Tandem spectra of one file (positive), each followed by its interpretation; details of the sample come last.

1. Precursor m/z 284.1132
105.070 [42] (C8H9+)
107.085 [167] (C8H11+)
119.086 [38]
123.080 [49] (C8H11O+)
133.065 [46] (C9H9O+)
151.075 [100] (C9H11O2+)
164.107 [38]
176.107 [48] (C11H14NO+)
192.102 [266] (C11H14NO2+ (C2H4O4 lost))
194.118 [40]
206.082 [38]
210.149 [50]
220.096 [101] (C12H14NO3+ (CH2O2 + H2O lost))
224.164 [69]
238.107 [246] (C12H16NO4+ (CH2O2 lost))
248.093 [41] (C13H14NO4+ (2 H2O lost))
252.134 [43]
266.102 [999] (C13H16NO5+ (H2O lost))
266.146 [96]
266.177 [127]
267.134 [59]
284.112 [303] (C13H18NO6+ precursor)
Result: C13H18NO6+; most likely C13H17NO6 as [M+H]+. No structure assigned. Confidence 0.94. Retention time: 2.6 min.

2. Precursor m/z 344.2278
87.044 [25]
89.060 [999] (C4H9O2+ (*CCOCCO))
107.070 [22]
133.086 [690] (C6H13O3+ (*CCOCCOCCO))
177.112 [178] (C8H17O4+ (*CCOCCOCCOCCO))
221.138 [22]
239.149 [40] (C10H23O6+ (*OCCOCCOCCOCCOCCO))
283.175 [30]
309.097 [23]
327.113 [20]
327.201 [339] (C14H31O8+ (NH3 lost))
Result: [M+NH4]+ of C14H30O8: heptaethylene glycol, OCCOCCOCCOCCOCCOCCOCCO. Confidence 0.96. Retention time: 2.6 min.
Structure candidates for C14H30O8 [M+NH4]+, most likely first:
  heptaethylene glycol, OCCOCCOCCOCCOCCOCCOCCO 96%
  other 4%

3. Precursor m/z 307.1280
145.101 [39] (C11H13+)
157.101 [44] (C12H13+)
159.081 [35] (C11H11O+)
159.117 [37] (C12H15+)
161.096 [35] (C11H13O+)
173.096 [57] (C12H13O+)
201.090 [65] (C13H13O2+)
215.104 [45]
218.118 [42] (C13H16NO2+ (C2H3NO3 lost))
244.096 [52] (C14H14NO3+ (CH5NO2 lost))
246.113 [35] (C14H16NO3+ (CH3NO2 lost))
247.107 [44] (C13H15N2O3+ (C2H4O2 lost))
261.122 [89]
262.108 [53] (C14H16NO4+ (CH3NO lost))
263.139 [48] (C14H19N2O3+ (CO2 lost))
275.105 [79]
275.137 [71]
289.117 [234] (C15H17N2O4+ (H2O lost))
289.154 [135]
290.103 [50] (C15H16NO5+ (NH3 lost))
290.139 [34]
307.130 [999] (C15H19N2O5+ precursor)
Result: Composition C15H19N2O5+; not identified further. Confidence 0.99. Retention time: 2.7 min.

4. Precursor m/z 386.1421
189.091 [264] (C12H13O2+)
201.091 [349] (C13H13O2+)
215.107 [289] (C14H15O2+)
217.086 [258] (C13H13O3+)
259.096 [302] (C15H15O4+)
277.108 [295] (C15H17O5+)
287.092 [361] (C16H15O5+ (CH9NO4 lost))
287.128 [276]
305.102 [742] (C16H17O6+ (CH7NO3 lost))
305.138 [360]
322.131 [336]
323.113 [488] (C16H19O7+ (CH5NO2 lost))
333.097 [501] (C17H17O7+ (2 H2O + NH3 lost))
333.134 [602]
336.192 [248]
350.124 [316] (C17H20NO7+ (2 H2O lost))
351.108 [999] (C17H19O8+ (H2O + NH3 lost))
351.145 [573]
354.116 [261]
368.131 [531]
369.114 [745]
369.163 [320]
Result: Composition C17H24NO9+; not identified further. Confidence 1.00. Retention time: 2.7 min.

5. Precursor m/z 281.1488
105.070 [32] (C8H9+)
110.060 [29] (C6H8NO+)
119.085 [40] (C9H11+)
124.076 [30] (C7H10NO+)
147.080 [29] (C10H11O+)
161.096 [41] (C11H13O+)
175.075 [38] (C11H11O2+)
175.112 [46] (C12H15O+)
176.107 [32] (C11H14NO+)
177.091 [32] (C11H13O2+)
190.123 [30] (C12H16NO+ (C2H5NO3 lost))
217.087 [37] (C13H13O3+ (CH8N2O lost))
217.123 [31]
218.118 [44] (C13H16NO2+ (CH5NO2 lost))
221.132 [46]
235.146 [63]
236.128 [55] (C13H18NO3+ (CH3NO lost))
249.124 [90] (C13H17N2O3+ (CH4O lost))
263.104 [48]
263.139 [221] (C14H19N2O3+ (H2O lost))
264.123 [80] (C14H18NO4+ (NH3 lost))
281.151 [999] (C14H21N2O4+ precursor)
Result: Composition C14H21N2O4+; not identified further. Confidence 0.91. Retention time: 2.7 min.

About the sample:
Source given for the study: environmental samples
Instrument: Q Exactive
This injection: extract: solid phase extraction (PPL), methanol; setting: Station M; method: C18 reverse phase, Q Exactive, positive ESI; material: dissolved organic matter from seawater (PPL extract)
Dataset: Lab ETNP 2017 and 2018
